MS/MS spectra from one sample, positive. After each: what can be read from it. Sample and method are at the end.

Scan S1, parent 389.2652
389.2658   100 <C22H38NaO4+ precursor>; 133.0261   26 <C6H6NaO2+>; 111.0444   23 <C6H7O2+>; 279.2289   19 <C16H32NaO2+>; 83.0497   6 <C5H7O+>; 149.0234   2; 320.2544   1; 306.2536   1; 333.2204   1; 346.3723   1; 111.1171   1
Likely formula C22H38O4 ([M+Na]+, ion C22H38NaO4+). Observed at 7.5 min.
Structure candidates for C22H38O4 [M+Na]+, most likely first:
- CCCCCCCCCCCCCCCC(=O)OCc1ccc(CO)o1 (in silico) (0.15)
- something else (0.85)

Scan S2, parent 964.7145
89.0602   100 <C4H9O2+>; 133.0860   47 <C6H13O3+>; 87.0446   16 <C4H7O2+>; 85.1017   16 <C6H13+>; 177.1121   15 <C8H17O4+>; 117.0912   11 <C6H13O2+>; 97.1015   6 <C7H13+>; 83.0861   4 <C6H11+>; 131.0703   4; 111.1170   4; 313.3092   3; 175.0965   3; 964.7109   3 <C48H102NO17+ precursor>; 161.1170   2; 221.1383   2
Likely formula C48H98O17 ([M+NH4]+, ion C48H102NO17+). Observed at 7.5 min.
Structure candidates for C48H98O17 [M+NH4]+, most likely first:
- CCCCCCCCCCCCCCCCOCCOCCOCCOCCOCCOCCOCCOCCOCCOCCOCCOCCOCCOCCOCCOCCO (0.30)
- something else (0.70)

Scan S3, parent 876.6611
89.0602   100 <C4H9O2+>; 133.0859   49 <C6H13O3+>; 85.1017   18 <C6H13+>; 177.1120   16 <C8H17O4+>; 87.0446   15 <C4H7O2+>; 117.0912   11 <C6H13O2+>; 97.1016   7 <C7H13+>; 83.0861   5 <C6H11+>; 313.3096   4 <C20H41O2+>; 111.1171   4; 131.0703   4; 876.6623   3 <C44H94NO15+ precursor>; 221.1382   3; 161.1172   3; 175.0964   2; 357.3357   2
Likely formula C44H90O15 ([M+NH4]+, ion C44H94NO15+). Class: Organooxygen compounds. Observed at 7.6 min.
Structure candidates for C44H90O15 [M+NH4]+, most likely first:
- CCCCCCCCCCCCCCCCOCCOCCOCCOCCOCCOCCOCCOCCOCCOCCOCCOCCOCCOCCO (0.43)
- something else (0.57)

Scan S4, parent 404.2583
404.2581   100 <C27H34NO2+ precursor>; 91.0547   11 <C7H7+>; 386.2479   10 <C27H32NO+>; 360.1955   8 <C24H26NO2+>; 344.2008   5 <C24H26NO+>; 302.1541   5 <C21H20NO+>; 155.0854   5 <C12H11+>; 129.0699   4 <C10H9+>; 318.1487   4 <C21H20NO2+>; 267.2105   3 <C20H27+>; 117.0701   3 <C9H9+>; 183.1171   3 <C14H15+>; 276.1023   3 <C18H14NO2+>; 197.1324   2 <C15H17+>; 260.1073   2 <C18H14NO+>; 148.0393   2 <C8H6NO2+>; 290.1165   2; 141.0700   2 <C11H9+>; 157.1011   2 <C12H13+>; 246.0907   2 <C17H12NO+>; 120.0446   2 <C7H6NO+>; 368.2360   2; 132.0443   2 <C8H6NO+>; 105.0701   2 <C8H9+>; 169.1017   2 <C13H13+>; 272.1072   2; 240.1747   1 <C17H22N+>; 402.2434   1; 361.2030   1 <C24H27NO2+•>; 318.1849   1 <C22H24NO+>; 158.0603   1 <C10H8NO+>; 259.0995   1 <C18H13NO+•>; 284.1654   1 <C18H22NO2+>; 319.1561   1 <C21H21NO2+•>; 234.0915   1 <C16H12NO+>; 143.0855   1 <C11H11+>
Ion formula C27H34NO2+; adduct and structure open. Observed at 7.6 min.

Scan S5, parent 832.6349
89.0602   100 <C4H9O2+>; 133.0860   52 <C6H13O3+>; 177.1120   18 <C8H17O4+>; 85.1017   17 <C6H13+>; 87.0446   14 <C4H7O2+>; 117.0912   11 <C6H13O2+>; 97.1016   7 <C7H13+>; 83.0861   5 <C6H11+>; 313.3099   5 <C20H41O2+>; 832.6337   4 <C42H90NO14+ precursor>; 111.1171   4; 131.0704   4; 357.3363   3; 221.1384   3; 175.0965   2; 99.1172   2; 161.1171   2; 815.6105   2
Likely formula C42H86O14 ([M+NH4]+, ion C42H90NO14+). Class: Organooxygen compounds. Observed at 7.6 min.
Structure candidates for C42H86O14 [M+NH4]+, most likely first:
- CCCCCCCCCCCCCCCCOCCOCCOCCOCCOCCOCCOCCOCCOCCOCCOCCOCCOCCO (0.30)
- something else (0.70)

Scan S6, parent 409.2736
409.2734   100 <C27H37O3+ precursor>; 223.1328   62 <C13H19O3+>; 109.1015   22 <C8H13+>; 157.0648   16 <C11H9O+>; 325.1796   15 <C21H25O3+>; 211.1328   14 <C12H19O3+>; 241.1586   10 <C17H21O+>; 129.0699   10 <C10H9+>; 117.0702   9 <C9H9+>; 91.0547   8 <C7H7+>; 151.1116   7 <C10H15O+>; 143.0856   5 <C11H11+>; 169.1223   5 <C10H17O2+>; 131.0855   5 <C10H11+>; 293.2105   4 <C18H29O3+>; 237.1479   4 <C14H21O3+>; 81.0704   4 <C6H9+>; 133.1013   3 <C10H13+>; 107.0858   3 <C8H11+>; 339.1957   3 <C22H27O3+>; 93.0705   3 <C7H9+>; 95.0860   3 <C7H11+>; 149.1325   3 <C11H17+>; 163.1481   3 <C12H19+>; 127.0391   2 <C6H7O3+>; 83.0861   2; 191.1430   2; 171.0809   2; 279.1935   2; 109.0289   2; 159.1168   2; 157.1005   2; 199.1479   2; 177.1272   1; 173.1325   1; 121.1011   1
Ion formula C27H37O3+; adduct and structure open. Observed at 7.6 min.

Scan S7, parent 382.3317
203.1794   100 <C15H23+>; 95.0860   11 <C7H11+>; 161.1324   11 <C12H17+>; 109.1014   8 <C8H13+>; 147.1167   6 <C11H15+>; 133.1012   6 <C10H13+>; 81.0704   4 <C6H9+>; 123.1169   4; 107.0858   4; 119.0857   3; 163.1327   2
Likely formula C23H40O3 ([M+NH4]+, ion C23H44NO3+). Class: Prenol lipids. Observed at 7.7 min.

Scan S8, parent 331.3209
89.0602   100; 107.0706   72 <C4H11O3+>; 85.1017   33 <C6H13+>; 98.9844   20; 80.9485   10; 190.7785   6; 97.1014   6 <C7H13+>; 285.9046   6; 204.1162   5; 88.8982   5; 115.9685   5; 83.9072   4
Likely formula C20H42O3 ([M+H]+, ion C20H43O3+). Observed at 7.8 min.
Structure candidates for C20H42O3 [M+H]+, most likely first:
- 2-(2-hexadecoxyethoxy)ethanol, CCCCCCCCCCCCCCCCOCCOCCO (0.46)
- 1-O-hexadecyl-2-O-methyl-glycerol, CCCCCCCCCCCCCCCCOCC(CO)OC (0.06)
- something else (0.48)

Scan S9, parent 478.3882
95.0860   100 <C7H11+>; 81.0705   96 <C6H9+>; 121.1014   73 <C9H13+>; 109.1015   72 <C8H13+>; 149.1325   68 <C11H17+>; 107.0859   58 <C8H11+>; 161.1324   43 <C12H17+>; 135.1169   43 <C10H15+>; 217.1951   41 <C16H25+>; 93.0704   40 <C7H9+>; 119.0857   37 <C9H11+>; 159.1168   32 <C12H15+>; 147.1168   31 <C11H15+>; 123.1170   29 <C9H15+>; 105.0703   28 <C8H9+>; 163.1481   24 <C12H19+>; 203.1794   22 <C15H23+>; 133.1012   21 <C10H13+>; 137.1324   20 <C10H17+>; 173.1325   16 <C13H17+>; 189.1638   15 <C14H21+>; 191.1793   15 <C14H23+>; 175.1481   15 <C13H19+>; 145.1012   14 <C11H13+>; 79.0548   13 <C6H7+>; 83.0861   12 <C6H11+>; 187.1480   12 <C14H19+>; 97.1017   11 <C7H13+>; 177.1639   11 <C13H21+>; 215.1794   10 <C16H23+>; 401.3420   9 <C27H45O2+>; 341.3200   8 <C25H41+>; 201.1640   8 <C15H21+>; 91.0547   8 <C7H7+>; 231.2107   8 <C17H27+>; 111.1172   7 <C8H15+>
Ion formula C29H52NO4+; adduct and structure open. Observed at 7.9 min.

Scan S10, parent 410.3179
151.0754   100 <C9H11O2+>; 189.0911   37 <C12H13O2+>; 191.1066   32 <C12H15O2+>; 410.3174   31 <C28H42O2+ precursor>; 81.0705   24 <C6H9+>; 109.1015   17 <C8H13+>; 95.0860   15 <C7H11+>; 150.0675   13 <C9H10O2+•>; 203.1065   12 <C13H15O2+>; 121.1015   10 <C9H13+>; 206.1298   10 <C13H18O2+•>; 107.0859   10 <C8H11+>; 135.1170   10 <C10H15+>; 152.0831   10; 123.1171   7 <C9H15+>; 93.0704   6 <C7H9+>; 164.0836   6; 177.0908   6 <C11H13O2+>; 149.1322   6 <C11H17+>; 147.1166   5 <C11H15+>; 218.1293   5; 231.1380   5 <C15H19O2+>; 205.1228   5 <C13H17O2+>; 177.1636   5 <C13H21+>; 217.1224   4 <C14H17O2+>; 163.1479   4 <C12H19+>; 274.1929   4; 133.1012   4 <C10H13+>; 119.0855   4; 165.0911   4; 105.0703   4; 229.1226   4; 203.1797   4; 161.1325   4; 137.1327   3; 79.0547   3
Precursor ion composition C28H42O2+; no structure assigned. Observed at 8.0 min.

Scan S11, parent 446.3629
203.1793   100 <C15H23+>; 209.1534   25 <C13H21O2+>; 95.0859   11 <C7H11+>; 161.1323   10 <C12H17+>; 191.1429   10 <C13H19O+>; 109.1014   9 <C8H13+>; 163.1479   8 <C12H19+>; 147.1167   7 <C11H15+>; 227.1640   6 <C13H23O3+>; 133.1012   6 <C10H13+>; 123.1169   6 <C9H15+>; 149.1324   5 <C11H17+>; 81.0704   5 <C6H9+>; 107.0858   5 <C8H11+>; 119.0856   3; 121.1013   3; 93.0703   3
Likely formula C28H44O3 ([M+NH4]+, ion C28H48NO3+). Class: Prenol lipids. Observed at 8.0 min.

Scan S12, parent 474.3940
203.1794   100 <C15H23+>; 95.0860   10 <C7H11+>; 209.1535   10 <C13H21O2+>; 161.1324   9 <C12H17+>; 109.1014   7 <C8H13+>; 147.1168   6 <C11H15+>; 133.1013   5 <C10H13+>; 81.0704   4; 227.1641   4; 123.1170   4; 107.0859   4; 248.2369   3; 191.1429   3; 119.0857   3; 163.1481   3; 121.1014   2
Likely formula C30H48O3 ([M+NH4]+, ion C30H52NO3+). Observed at 8.0 min.

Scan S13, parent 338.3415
338.3415   100 <C22H44NO+ precursor>; 83.0861   55 <C6H11+>; 97.1016   55 <C7H13+>; 321.3150   41 <C22H41O+>; 95.0860   36 <C7H11+>; 303.3044   35 <C22H39+>; 81.0705   32 <C6H9+>; 135.1168   30 <C10H15+>; 111.1171   26 <C8H15+>; 109.1015   25 <C8H13+>; 121.1013   23 <C9H13+>; 149.1325   21 <C11H17+>; 114.0916   18 <C6H12NO+>; 100.0761   16 <C5H10NO+>; 97.0652   16 <C6H9O+>; 107.0859   15 <C8H11+>; 93.0703   15 <C7H9+>; 111.0807   14 <C7H11O+>; 123.1170   14 <C9H15+>; 163.1480   13 <C12H19+>; 85.1017   13 <C6H13+>; 125.0962   12 <C8H13O+>; 128.1071   11 <C7H14NO+>; 139.1117   8 <C9H15O+>; 125.1326   8 <C9H17+>; 86.0605   7 <C4H8NO+>; 177.1639   7 <C13H21+>; 142.1226   7 <C8H16NO+>; 79.0548   7 <C6H7+>; 137.1325   6 <C10H17+>; 153.1274   6 <C10H17O+>; 191.1794   5; 156.1383   5 <C9H18NO+>; 170.1537   4 <C10H20NO+>; 167.1431   4 <C11H19O+>; 268.2633   4 <C17H34NO+>
Ion formula C22H44NO+; adduct and structure open. Class: Fatty Acyls. May be an in-source fragment. Observed at 8.1 min.

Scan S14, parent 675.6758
338.3415   100 <C22H44NO+>; 321.3150   28 <C22H41O+>; 97.1016   23 <C7H13+>; 83.0861   20 <C6H11+>; 303.3044   18 <C22H39+>; 95.0860   15 <C7H11+>; 135.1169   12 <C10H15+>; 111.1171   12 <C8H15+>; 81.0704   12 <C6H9+>; 109.1015   11 <C8H13+>; 121.1014   10 <C9H13+>; 149.1324   9 <C11H17+>; 114.0916   8 <C6H12NO+>; 107.0858   6 <C8H11+>; 111.0807   6 <C7H11O+>; 163.1481   6 <C12H19+>; 123.1170   6 <C9H15+>; 100.0761   6 <C5H10NO+>; 128.1071   6 <C7H14NO+>; 97.0653   5 <C6H9O+>; 85.1017   5 <C6H13+>; 125.0962   5 <C8H13O+>; 125.1327   5 <C9H17+>; 93.0703   5 <C7H9+>; 139.1117   4; 142.1226   4; 177.1636   4; 137.1324   3; 86.0605   3; 156.1383   3; 153.1274   2; 212.2007   2; 184.1694   2; 191.1795   2; 240.2318   2; 226.2162   2
Ion formula C44H87N2O2+; adduct and structure open. Class: Fatty Acyls. Observed at 8.1 min.

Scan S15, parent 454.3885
191.1429   100 <C13H19O+>; 163.1480   88 <C12H19+>; 209.1535   66 <C13H21O2+>; 149.1324   51 <C11H17+>; 107.0858   35 <C8H11+>; 123.1169   33 <C9H15+>; 173.1324   25 <C13H17+>; 93.0703   24 <C7H9+>; 81.0704   22 <C6H9+>; 121.1013   18 <C9H13+>; 95.0859   18 <C7H11+>; 139.0753   15 <C8H11O2+>; 125.0598   15 <C7H9O2+>; 135.0804   15 <C9H11O+>; 83.0861   14 <C6H11+>; 153.0909   14 <C9H13O2+>; 109.1014   12 <C8H13+>; 131.0856   11 <C10H11+>; 79.0548   10 <C6H7+>; 413.2657   10; 149.0961   9 <C10H13O+>; 135.1168   9 <C10H15+>; 147.1168   9 <C11H15+>; 121.0649   8 <C8H9O+>; 97.0288   8 <C5H5O2+>; 97.1016   7 <C7H13+>; 133.1012   6 <C10H13+>; 111.1171   6 <C8H15+>; 227.1639   5 <C13H23O3+>; 167.1065   5 <C10H15O2+>; 107.0494   5 <C7H7O+>; 145.1011   4 <C11H13+>; 109.0650   4 <C7H9O+>; 95.0495   4; 105.0703   4; 117.0701   4
Ion formula C27H52NO4+; adduct and structure open. Observed at 8.1 min.

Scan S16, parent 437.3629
163.1481   100 <C12H19+>; 191.1430   100 <C13H19O+>; 149.1325   58 <C11H17+>; 107.0859   45 <C8H11+>; 209.1536   43 <C13H21O2+>; 123.1170   42 <C9H15+>; 93.0704   34 <C7H9+>; 81.0705   31 <C6H9+>; 173.1325   28 <C13H17+>; 95.0860   25 <C7H11+>; 121.1013   23 <C9H13+>; 83.0861   20 <C6H11+>; 135.0805   17 <C9H11O+>; 139.0754   16 <C8H11O2+>; 79.0548   16 <C6H7+>; 109.1016   16 <C8H13+>; 125.0599   16 <C7H9O2+>; 131.0858   14 <C10H11+>; 149.0961   12 <C10H13O+>; 153.0910   12 <C9H13O2+>; 135.1169   12 <C10H15+>; 97.0289   11 <C5H5O2+>; 121.0649   10 <C8H9O+>; 149.0234   10; 97.1015   9 <C7H13+>; 147.1169   8 <C11H15+>; 133.1012   7 <C10H13+>; 111.1172   6 <C8H15+>; 85.1018   6 <C6H13+>; 107.0491   6 <C7H7O+>; 145.1011   6 <C11H13+>; 109.0651   5 <C7H9O+>; 167.1064   5 <C10H15O2+>; 119.0856   5 <C9H11+>; 117.0702   5 <C9H9+>; 150.0266   5
Best ion formula, uncertain: C27H49O4+. Observed at 8.1 min.

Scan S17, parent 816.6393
89.0602   100 <C4H9O2+>; 133.0860   51 <C6H13O3+>; 177.1121   18 <C8H17O4+>; 85.1017   17 <C6H13+>; 87.0446   11 <C4H7O2+>; 117.0912   9 <C6H13O2+>; 97.1016   8 <C7H13+>; 83.0861   5 <C6H11+>; 111.1171   5 <C8H15+>; 341.3412   4; 816.6395   3 <C42H90NO13+ precursor>; 131.0703   3; 799.6134   2; 221.1380   2; 99.1172   2; 385.3675   2; 161.1173   2
Likely formula C42H86O13 ([M+NH4]+, ion C42H90NO13+). Class: Organooxygen compounds. Observed at 8.1 min.
Structure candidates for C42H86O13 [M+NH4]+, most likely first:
- CCCCCCCCCCCCCCCCCCOCCOCCOCCOCCOCCOCCOCCOCCOCCOCCOCCOCCO (0.30)
- something else (0.70)

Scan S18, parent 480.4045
191.1430   100 <C13H19O+>; 163.1481   94 <C12H19+>; 149.1325   62 <C11H17+>; 209.1536   62 <C13H21O2+>; 123.1170   40 <C9H15+>; 107.0859   40 <C8H11+>; 81.0705   37 <C6H9+>; 95.0860   32 <C7H11+>; 93.0704   31 <C7H9+>; 121.1015   24 <C9H13+>; 83.0861   20 <C6H11+>; 173.1328   19 <C13H17+>; 109.1016   19 <C8H13+>; 139.0754   18 <C8H11O2+>; 135.0803   17 <C9H11O+>; 135.1168   16 <C10H15+>; 125.0601   15 <C7H9O2+>; 131.0856   13 <C10H11+>; 147.1168   11 <C11H15+>; 79.0548   11 <C6H7+>; 153.0908   11 <C9H13O2+>; 128.1434   10; 97.0289   9 <C5H5O2+>; 149.0964   9 <C10H13O+>; 121.0650   9 <C8H9O+>; 97.1017   8 <C7H13+>; 111.1171   6 <C8H15+>; 237.2209   6 <C16H29O+>; 133.1014   6 <C10H13+>; 117.0700   5 <C9H9+>; 105.0702   5 <C8H9+>; 109.0652   5 <C7H9O+>; 137.1326   5 <C10H17+>; 107.0497   4 <C7H7O+>; 95.0495   4 <C6H7O+>; 91.0547   4 <C7H7+>
Ion formula C29H54NO4+; adduct and structure open. Observed at 8.3 min.

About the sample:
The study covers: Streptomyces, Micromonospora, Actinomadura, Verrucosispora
Mass spectrometer: Q Exactive
Preparation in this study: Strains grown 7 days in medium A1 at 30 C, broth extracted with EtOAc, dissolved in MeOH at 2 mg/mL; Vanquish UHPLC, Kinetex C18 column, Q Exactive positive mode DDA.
Material: bacterial culture crude extract
Extract: ethyl acetate
Strain: PTE-036
Medium: medium A1
Time: 7 days
Method: Q Exactive, C18, positive mode
Study: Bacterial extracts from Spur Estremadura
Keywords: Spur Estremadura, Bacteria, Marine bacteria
